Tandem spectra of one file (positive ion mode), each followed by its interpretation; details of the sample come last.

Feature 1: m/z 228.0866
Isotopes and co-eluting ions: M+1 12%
m/z 64.988 | relInt 6 / m/z 85.891 | relInt 6 / m/z 111.109 | relInt 6 / m/z 112.040 | relInt 12 | ion C5H6NO2+ /
m/z 124.040 | relInt 100 | ion C6H6NO2+ / m/z 127.003 | relInt 6 | ion C5H3O4+ / m/z 140.035 | relInt 16 | ion C6H6NO3+ / m/z 228.088 | relInt 65 | ion precursor
Interpretation: Ion formula C10H14NO5+; adduct and structure open. (p = 0.95). Observed at 331 s. Collision energy 35.

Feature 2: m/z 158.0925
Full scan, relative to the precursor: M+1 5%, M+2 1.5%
m/z 58.065 | relInt 7 | ion C3H8N+ / m/z 64.917 | relInt 4 / m/z 70.066 | relInt 100 | ion C4H8N+ / m/z 71.050 | relInt 5 | ion C4H7O+ /
m/z 82.891 | relInt 4 / m/z 82.938 | relInt 4 / m/z 95.060 | relInt 8 | ion C5H7N2+ / m/z 100.918 | relInt 5 /
m/z 112.087 | relInt 69 | ion C5H10N3+ / m/z 122.975 | relInt 4 / m/z 129.953 | relInt 4 / m/z 138.172 | relInt 5 /
m/z 158.093 | relInt 85 | ion precursor
Interpretation: Likely formula C6H11N3O2 ([M+H]+, ion C6H12N3O2+). Likely class: Carboxylic acids and derivatives. (p = 0.95). Observed at 344 s. Collision energy 35.
Chance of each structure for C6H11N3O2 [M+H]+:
2-amino-5-(cyanoamino)pentanoic acid, N#CNCCCC(N)C(=O)O 30%
NC1=NCCCC(C(=O)O)N1 23%
2-amino-2-(propyliminomethylimino)acetic acid, CCCN=CN=C(N)C(=O)O 4%
not listed 43%

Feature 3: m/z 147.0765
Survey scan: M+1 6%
m/z 56.050 | relInt 80 | ion C3H6N+ / m/z 72.081 | relInt 34 | ion C4H10N+ / m/z 99.056 | relInt 18 | ion C4H7N2O+ / m/z 102.923 | relInt 14 /
m/z 129.066 | relInt 28 | ion C5H9N2O2+ / m/z 147.077 | relInt 100 | ion precursor
Interpretation: Ion formula C5H11N2O3+; adduct and structure open. (p = 0.99). Observed at 352 s. Collision energy 35.
Chance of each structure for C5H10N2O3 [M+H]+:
Dimethylol ethylene urea, O=C1N(CO)CCN1CO 37%
not listed 63%

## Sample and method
Species: Vibrio cholerae
Acquired on: Thermo Fusion Orbitrap
Material: bacterial cells
Strain: N16961 background
Method: hilic pos
This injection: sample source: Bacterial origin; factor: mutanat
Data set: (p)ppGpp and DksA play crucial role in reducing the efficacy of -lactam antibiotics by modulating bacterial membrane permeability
